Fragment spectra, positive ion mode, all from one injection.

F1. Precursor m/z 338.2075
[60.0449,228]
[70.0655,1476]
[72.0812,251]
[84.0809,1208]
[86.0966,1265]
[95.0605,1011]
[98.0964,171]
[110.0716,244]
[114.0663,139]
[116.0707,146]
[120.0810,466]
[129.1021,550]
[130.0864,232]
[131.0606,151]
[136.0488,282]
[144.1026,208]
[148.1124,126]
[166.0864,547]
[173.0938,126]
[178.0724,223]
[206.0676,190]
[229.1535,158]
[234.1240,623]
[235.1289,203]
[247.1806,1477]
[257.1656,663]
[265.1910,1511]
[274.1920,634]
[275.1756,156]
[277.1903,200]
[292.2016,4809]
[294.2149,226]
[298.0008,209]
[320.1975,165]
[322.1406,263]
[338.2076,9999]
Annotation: Ion formula probably C17H28N3O4+. Estimated probability 0.78. tR 134 s.
Assigned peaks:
m/z 338.2076 C17H28N3O4+ (precursor)
m/z 292.2016 C16H26N3O2+ loss of CH2O2
m/z 277.1903 C16H25N2O2+ loss of CH3NO2
m/z 274.1920 C16H24N3O+ loss of CH2O2 + H2O
m/z 265.1910 C15H25N2O2+ loss of C2H3NO2
m/z 257.1656 C16H21N2O+ loss of CH7NO3
m/z 247.1806 C15H23N2O+ loss of C2H5NO3
m/z 234.1240 C12H16N3O2+
m/z 166.0864 C9H12NO2+
m/z 144.1026 C7H14NO2+
m/z 130.0864 C6H12NO2+
m/z 129.1021 C6H13N2O+
m/z 120.0810 C8H10N+
m/z 110.0716 C5H8N3+
m/z 95.0605 C5H7N2+
m/z 86.0966 C5H12N+
m/z 84.0809 C5H10N+
m/z 72.0812 C4H10N+
m/z 70.0655 C4H8N+
m/z 60.0449 C2H6NO+

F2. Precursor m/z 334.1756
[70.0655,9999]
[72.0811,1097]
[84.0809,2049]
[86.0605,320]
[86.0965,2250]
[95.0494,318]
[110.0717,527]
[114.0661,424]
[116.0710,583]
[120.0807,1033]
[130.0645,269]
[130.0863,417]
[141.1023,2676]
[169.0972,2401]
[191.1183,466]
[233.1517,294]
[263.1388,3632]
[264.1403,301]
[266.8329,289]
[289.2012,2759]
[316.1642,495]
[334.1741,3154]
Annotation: Composition C17H24N3O4+; not identified further. Likely class: Polypeptides. Estimated probability 1.00. tR 135 s.
Assigned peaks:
m/z 334.1741 C17H24N3O4+ (precursor)
m/z 316.1642 C17H22N3O3+ loss of H2O
m/z 263.1388 C14H19N2O3+ loss of C3H5NO
m/z 191.1183 C11H15N2O+
m/z 169.0972 C8H13N2O2+
m/z 141.1023 C7H13N2O+
m/z 130.0863 C6H12NO2+
m/z 120.0807 C8H10N+
m/z 116.0710 C5H10NO2+
m/z 114.0661 C4H8N3O+
m/z 110.0717 C5H8N3+
m/z 86.0965 C5H12N+
m/z 84.0809 C5H10N+
m/z 72.0811 C4H10N+
m/z 70.0655 C4H8N+

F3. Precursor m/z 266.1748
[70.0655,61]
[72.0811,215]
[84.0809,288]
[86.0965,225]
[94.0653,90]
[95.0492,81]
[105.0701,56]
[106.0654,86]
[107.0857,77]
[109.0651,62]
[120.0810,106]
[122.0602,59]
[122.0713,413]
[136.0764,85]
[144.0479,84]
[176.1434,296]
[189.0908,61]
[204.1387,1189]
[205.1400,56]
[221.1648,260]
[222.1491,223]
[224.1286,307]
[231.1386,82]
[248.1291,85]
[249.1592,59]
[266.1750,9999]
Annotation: Composition C15H24NO3+; not identified further. Estimated probability 0.98. tR 136 s.
Assigned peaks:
m/z 266.1750 C15H24NO3+ (precursor)
m/z 231.1386 C15H19O2+ loss of H2O + NH3
m/z 224.1286 C12H18NO3+ loss of C3H6
m/z 222.1491 C13H20NO2+ loss of C2H4O
m/z 204.1387 C13H18NO+ loss of C2H6O2
m/z 189.0908 C12H13O2+ loss of C3H11NO
m/z 176.1434 C12H18N+ loss of C3H6O3
m/z 136.0764 C8H10NO+
m/z 122.0602 C7H8NO+
m/z 120.0810 C8H10N+
m/z 109.0651 C7H9O+
m/z 107.0857 C8H11+
m/z 106.0654 C7H8N+
m/z 105.0701 C8H9+
m/z 95.0492 C6H7O+
m/z 94.0653 C6H8N+
m/z 86.0965 C5H12N+
m/z 84.0809 C5H10N+
m/z 72.0811 C4H10N+
m/z 70.0655 C4H8N+

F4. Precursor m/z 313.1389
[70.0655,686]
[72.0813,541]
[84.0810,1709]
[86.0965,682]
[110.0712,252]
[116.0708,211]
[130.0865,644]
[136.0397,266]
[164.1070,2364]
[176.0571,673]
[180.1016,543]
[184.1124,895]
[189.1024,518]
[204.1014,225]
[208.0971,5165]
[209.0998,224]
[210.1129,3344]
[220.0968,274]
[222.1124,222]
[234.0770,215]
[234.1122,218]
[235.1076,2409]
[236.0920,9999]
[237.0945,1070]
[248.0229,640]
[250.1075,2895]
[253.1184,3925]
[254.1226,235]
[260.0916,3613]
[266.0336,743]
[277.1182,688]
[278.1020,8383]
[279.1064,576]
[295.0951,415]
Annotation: Composition C14H21N2O6+; not identified further. Likely class: Carboxylic acids and derivatives. Estimated probability 0.99. tR 137 s.
Assigned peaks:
m/z 278.1020 C14H16NO5+ loss of H2O + NH3
m/z 277.1182 C14H17N2O4+ loss of 2 H2O
m/z 260.0916 C14H14NO4+ loss of 2 H2O + NH3
m/z 253.1184 C12H17N2O4+ loss of C2H4O2
m/z 250.1075 C13H16NO4+ loss of CH5NO2
m/z 236.0920 C12H14NO4+ loss of C2H7NO2
m/z 235.1076 C12H15N2O3+ loss of C2H6O3
m/z 210.1129 C11H16NO3+
m/z 208.0971 C11H14NO3+
m/z 189.1024 C11H13N2O+
m/z 184.1124 C13H14N+
m/z 180.1016 C10H14NO2+
m/z 164.1070 C10H14NO+
m/z 130.0865 C6H12NO2+
m/z 86.0965 C5H12N+
m/z 84.0810 C5H10N+
m/z 72.0813 C4H10N+
m/z 70.0655 C4H8N+

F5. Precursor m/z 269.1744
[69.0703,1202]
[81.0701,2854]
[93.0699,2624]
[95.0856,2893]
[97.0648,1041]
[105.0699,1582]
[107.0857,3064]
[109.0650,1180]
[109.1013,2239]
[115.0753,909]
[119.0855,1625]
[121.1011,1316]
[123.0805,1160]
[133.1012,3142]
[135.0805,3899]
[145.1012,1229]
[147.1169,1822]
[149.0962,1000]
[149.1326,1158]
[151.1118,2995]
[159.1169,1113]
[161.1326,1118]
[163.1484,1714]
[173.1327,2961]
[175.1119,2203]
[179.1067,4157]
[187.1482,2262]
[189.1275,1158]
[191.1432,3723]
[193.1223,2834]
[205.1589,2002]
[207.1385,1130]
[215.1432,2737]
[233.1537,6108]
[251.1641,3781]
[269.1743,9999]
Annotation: Level 3: related to the [M+H]+ ion of Verrucarol, CC1=CC2OC3CC(O)C(C)(C2(CO)CC1)C31CO1, with +H2 (+2.0157 Da). Ion C15H25O4+, neutral C15H24O4. The link is tentative. tR 137 s.
Assigned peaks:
m/z 269.1743 C15H25O4+ (precursor)
m/z 251.1641 C15H23O3+ loss of H2O
m/z 233.1537 C15H21O2+ loss of 2 H2O
m/z 215.1432 C15H19O+ loss of 3 H2O
m/z 207.1385 C13H19O2+ loss of C2H6O2
m/z 205.1589 C14H21O+ loss of CH2O2 + H2O
m/z 191.1432 C13H19O+ loss of C2H6O3
m/z 189.1275 C13H17O+ loss of C2H8O3
m/z 187.1482 C14H19+ loss of CH6O4
m/z 175.1119 C12H15O+ loss of C3H10O3
m/z 173.1327 C13H17+ loss of C2H8O4
m/z 163.1484 C12H19+
m/z 161.1326 C12H17+
m/z 159.1169 C12H15+
m/z 149.1326 C11H17+
m/z 149.0962 C10H13O+
m/z 147.1169 C11H15+
m/z 145.1012 C11H13+
m/z 135.0805 C9H11O+
m/z 133.1012 C10H13+
m/z 123.0805 C8H11O+
m/z 121.1011 C9H13+
m/z 119.0855 C9H11+
m/z 109.1013 C8H13+
m/z 109.0650 C7H9O+
m/z 107.0857 C8H11+
m/z 105.0699 C8H9+
m/z 97.0648 C6H9O+
m/z 95.0856 C7H11+
m/z 93.0699 C7H9+
m/z 81.0701 C6H9+
m/z 69.0703 C5H9+

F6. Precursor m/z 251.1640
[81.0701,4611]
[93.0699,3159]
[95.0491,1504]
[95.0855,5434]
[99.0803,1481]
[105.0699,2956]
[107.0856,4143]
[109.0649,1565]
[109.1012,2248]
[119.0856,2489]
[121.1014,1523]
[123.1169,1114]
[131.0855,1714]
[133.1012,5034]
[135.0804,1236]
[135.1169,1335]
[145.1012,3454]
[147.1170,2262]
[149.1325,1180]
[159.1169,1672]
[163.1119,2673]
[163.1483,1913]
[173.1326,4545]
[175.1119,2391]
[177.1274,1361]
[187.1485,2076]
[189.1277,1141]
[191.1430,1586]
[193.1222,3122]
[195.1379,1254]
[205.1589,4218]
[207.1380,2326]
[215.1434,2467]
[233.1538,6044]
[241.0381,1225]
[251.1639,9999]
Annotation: Composition C15H23O3+; not identified further. Estimated probability 1.00. tR 139 s.
Assigned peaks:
m/z 251.1639 C15H23O3+ (precursor)
m/z 233.1538 C15H21O2+ loss of H2O
m/z 215.1434 C15H19O+ loss of 2 H2O
m/z 207.1380 C13H19O2+ loss of C2H4O
m/z 205.1589 C14H21O+ loss of CH2O2
m/z 195.1379 C12H19O2+ loss of C3H4O
m/z 193.1222 C12H17O2+ loss of C3H6O
m/z 191.1430 C13H19O+ loss of C2H4O2
m/z 189.1277 C13H17O+ loss of C2H6O2
m/z 187.1485 C14H19+ loss of CH2O2 + H2O
m/z 177.1274 C12H17O+ loss of C3H6O2
m/z 175.1119 C12H15O+ loss of C3H8O2
m/z 173.1326 C13H17+ loss of C2H6O3
m/z 163.1483 C12H19+ loss of C3H4O3
m/z 163.1119 C11H15O+ loss of C4H8O2
m/z 159.1169 C12H15+ loss of C3H8O3
m/z 149.1325 C11H17+
m/z 147.1170 C11H15+
m/z 145.1012 C11H13+
m/z 135.1169 C10H15+
m/z 135.0804 C9H11O+
m/z 133.1012 C10H13+
m/z 131.0855 C10H11+
m/z 123.1169 C9H15+
m/z 121.1014 C9H13+
m/z 119.0856 C9H11+
m/z 109.1012 C8H13+
m/z 109.0649 C7H9O+
m/z 107.0856 C8H11+
m/z 105.0699 C8H9+
m/z 99.0803 C6H11O+
m/z 95.0855 C7H11+
m/z 95.0491 C6H7O+
m/z 93.0699 C7H9+
m/z 81.0701 C6H9+

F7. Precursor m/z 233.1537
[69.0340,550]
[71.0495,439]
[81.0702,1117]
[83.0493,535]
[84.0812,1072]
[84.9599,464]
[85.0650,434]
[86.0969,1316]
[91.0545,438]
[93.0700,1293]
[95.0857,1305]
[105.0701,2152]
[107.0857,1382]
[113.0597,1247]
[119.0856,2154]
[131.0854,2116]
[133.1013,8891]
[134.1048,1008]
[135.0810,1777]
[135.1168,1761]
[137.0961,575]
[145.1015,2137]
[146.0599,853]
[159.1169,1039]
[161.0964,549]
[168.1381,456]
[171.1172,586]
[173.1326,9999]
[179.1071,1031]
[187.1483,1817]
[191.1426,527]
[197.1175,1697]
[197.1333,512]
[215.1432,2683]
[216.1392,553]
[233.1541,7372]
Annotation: Formula only (level 4): ion C15H21O2+; adduct uncertain. Co-elutes with F5, which gives this ion as a fragment: possibly formed in the source. tR 139 s.
Assigned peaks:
m/z 233.1541 C15H21O2+ (precursor)
m/z 215.1432 C15H19O+ loss of H2O
m/z 197.1333 C15H17+ loss of 2 H2O
m/z 191.1426 C13H19O+ loss of C2H2O
m/z 187.1483 C14H19+ loss of CH2O2
m/z 179.1071 C11H15O2+ loss of C4H6
m/z 173.1326 C13H17+ loss of C2H4O2
m/z 171.1172 C13H15+ loss of C2H6O2
m/z 161.0964 C11H13O+ loss of C4H8O
m/z 159.1169 C12H15+ loss of C3H6O2
m/z 145.1015 C11H13+ loss of C4H8O2
m/z 137.0961 C9H13O+ loss of C6H8O
m/z 135.1168 C10H15+ loss of C5H6O2
m/z 135.0810 C9H11O+ loss of C6H10O
m/z 133.1013 C10H13+
m/z 131.0854 C10H11+
m/z 119.0856 C9H11+
m/z 113.0597 C6H9O2+
m/z 107.0857 C8H11+
m/z 105.0701 C8H9+
m/z 95.0857 C7H11+
m/z 93.0700 C7H9+
m/z 91.0545 C7H7+
m/z 85.0650 C5H9O+
m/z 83.0493 C5H7O+
m/z 81.0702 C6H9+
m/z 71.0495 C4H7O+
m/z 69.0340 C4H5O+

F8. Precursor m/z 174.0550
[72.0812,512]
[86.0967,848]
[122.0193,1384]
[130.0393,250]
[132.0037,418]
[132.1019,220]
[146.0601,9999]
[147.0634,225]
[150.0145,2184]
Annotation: C10H8NO2+; most likely C10H7NO2 as [M+H]+. No structure assigned. Estimated probability 0.96. tR 143 s.
Assigned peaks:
m/z 146.0601 C9H8NO+ loss of CO
Structure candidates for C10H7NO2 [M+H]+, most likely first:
2-quinolinecarboxylic acid, O=C(O)c1ccc2ccccc2n1: 0.24
not listed: 0.76

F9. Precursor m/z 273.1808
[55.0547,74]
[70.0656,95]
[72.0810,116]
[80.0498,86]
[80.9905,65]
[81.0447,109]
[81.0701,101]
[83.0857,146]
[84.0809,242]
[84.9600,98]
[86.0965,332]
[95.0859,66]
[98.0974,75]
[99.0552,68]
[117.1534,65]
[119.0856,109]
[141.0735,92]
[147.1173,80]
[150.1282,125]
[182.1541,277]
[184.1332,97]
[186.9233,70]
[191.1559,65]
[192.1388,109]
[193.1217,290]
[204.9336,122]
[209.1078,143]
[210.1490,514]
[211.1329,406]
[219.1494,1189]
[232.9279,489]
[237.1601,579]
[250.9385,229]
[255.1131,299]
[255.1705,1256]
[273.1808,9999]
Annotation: C13H25N2O4+; most likely C13H24N2O4 as [M+H]+. No structure assigned. Estimated probability 0.85. tR 143 s.
Assigned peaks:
m/z 273.1808 C13H25N2O4+ (precursor)
m/z 255.1705 C13H23N2O3+ loss of H2O
m/z 237.1601 C13H21N2O2+ loss of 2 H2O
m/z 219.1494 C13H19N2O+ loss of 3 H2O
m/z 211.1329 C12H19O3+ loss of CH6N2O
m/z 210.1490 C12H20NO2+ loss of CH5NO2
m/z 193.1217 C12H17O2+ loss of CH8N2O2
m/z 192.1388 C12H18NO+ loss of CH7NO3
m/z 184.1332 C10H18NO2+ loss of C3H7NO2
m/z 182.1541 C11H20NO+ loss of C2H5NO3
m/z 150.1282 C10H16N+
m/z 147.1173 C11H15+
m/z 119.0856 C9H11+
m/z 99.0552 C4H7N2O+
m/z 98.0974 C6H12N+
m/z 95.0859 C7H11+
m/z 86.0965 C5H12N+
m/z 84.0809 C5H10N+
m/z 83.0857 C6H11+
m/z 81.0701 C6H9+
m/z 81.0447 C4H5N2+
m/z 80.0498 C5H6N+
m/z 72.0810 C4H10N+
m/z 70.0656 C4H8N+
m/z 55.0547 C4H7+

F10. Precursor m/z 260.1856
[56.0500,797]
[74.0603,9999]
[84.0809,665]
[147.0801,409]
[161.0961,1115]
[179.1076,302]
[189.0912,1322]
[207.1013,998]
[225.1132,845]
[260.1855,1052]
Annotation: Composition C13H26NO4+; not identified further. Estimated probability 0.97. tR 144 s.
Assigned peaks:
m/z 260.1855 C13H26NO4+ (precursor)
m/z 161.0961 C11H13O+ loss of C2H13NO3
m/z 147.0801 C10H11O+
m/z 84.0809 C5H10N+
m/z 74.0603 C3H8NO+
m/z 56.0500 C3H6N+

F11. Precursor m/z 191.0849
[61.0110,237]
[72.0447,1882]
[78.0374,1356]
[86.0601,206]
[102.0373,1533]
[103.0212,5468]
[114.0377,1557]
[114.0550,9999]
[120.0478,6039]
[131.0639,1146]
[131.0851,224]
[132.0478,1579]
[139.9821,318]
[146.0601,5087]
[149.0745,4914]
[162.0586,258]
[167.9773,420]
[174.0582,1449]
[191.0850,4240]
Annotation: Ion formula probably C7H15N2O2S+. Likely class: Carboxylic acids and derivatives. Estimated probability 0.82. tR 145 s.
Assigned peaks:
m/z 191.0850 C7H15N2O2S+ (precursor)
m/z 174.0582 C7H12NO2S+ loss of NH3
m/z 149.0745 C5H13N2OS+ loss of C2H2O
m/z 132.0478 C5H10NOS+ loss of C2H5NO
m/z 131.0639 C5H11N2S+ loss of C2H4O2
m/z 120.0478 C4H10NOS+ loss of C3H5NO
m/z 114.0550 C5H8NO2+ loss of C2H7NS
m/z 114.0377 C5H8NS+ loss of C2H7NO2
m/z 103.0212 C4H7OS+ loss of C3H8N2O
m/z 102.0373 C4H8NS+ loss of C3H7NO2
m/z 78.0374 C2H8NS+
m/z 72.0447 C3H6NO+

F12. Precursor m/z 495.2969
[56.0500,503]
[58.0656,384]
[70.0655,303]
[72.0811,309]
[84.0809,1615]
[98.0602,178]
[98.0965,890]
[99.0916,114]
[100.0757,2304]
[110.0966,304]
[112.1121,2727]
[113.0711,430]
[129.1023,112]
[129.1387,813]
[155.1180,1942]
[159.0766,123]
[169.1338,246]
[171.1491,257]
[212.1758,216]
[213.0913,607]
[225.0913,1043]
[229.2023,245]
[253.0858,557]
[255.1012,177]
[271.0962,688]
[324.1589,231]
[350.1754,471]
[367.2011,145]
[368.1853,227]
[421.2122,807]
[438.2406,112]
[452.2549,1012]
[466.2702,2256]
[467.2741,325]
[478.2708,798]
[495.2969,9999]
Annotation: C28H39N4O4+; most likely C28H38N4O4 as [M+H]+. No structure assigned. Likely class: Macrolactams. Estimated probability 0.98. tR 146 s.
Assigned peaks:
m/z 495.2969 C28H39N4O4+ (precursor)
m/z 478.2708 C28H36N3O4+ loss of NH3
m/z 466.2702 C27H36N3O4+ loss of CH3N
m/z 452.2549 C26H34N3O4+ loss of C2H5N
m/z 438.2406 C25H32N3O4+ loss of C3H7N
m/z 421.2122 C25H29N2O4+ loss of C3H10N2
m/z 368.1853 C22H26NO4+
m/z 367.2011 C22H27N2O3+
m/z 350.1754 C22H24NO3+
m/z 324.1589 C20H22NO3+
m/z 271.0962 C16H15O4+
m/z 255.1012 C16H15O3+
m/z 253.0858 C16H13O3+
m/z 229.2023 C11H25N4O+
m/z 225.0913 C15H13O2+
m/z 213.0913 C14H13O2+
m/z 212.1758 C11H22N3O+
m/z 171.1491 C9H19N2O+
m/z 169.1338 C9H17N2O+
m/z 159.0766 C6H11N2O3+
m/z 155.1180 C8H15N2O+
m/z 129.1387 C7H17N2+
m/z 129.1023 C6H13N2O+
m/z 113.0711 C5H9N2O+
m/z 112.1121 C7H14N+
m/z 110.0966 C7H12N+
m/z 100.0757 C5H10NO+
m/z 99.0916 C5H11N2+
m/z 98.0965 C6H12N+
m/z 98.0602 C5H8NO+
m/z 84.0809 C5H10N+
m/z 72.0811 C4H10N+
m/z 70.0655 C4H8N+
m/z 58.0656 C3H8N+
m/z 56.0500 C3H6N+
Structure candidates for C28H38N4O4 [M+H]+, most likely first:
O=C1CC2NCCCNCCCCN(CCCN1)C(=O)CCc1ccc(O)c(c1)Oc1ccc2cc1 (in silico): 0.18
not listed: 0.82
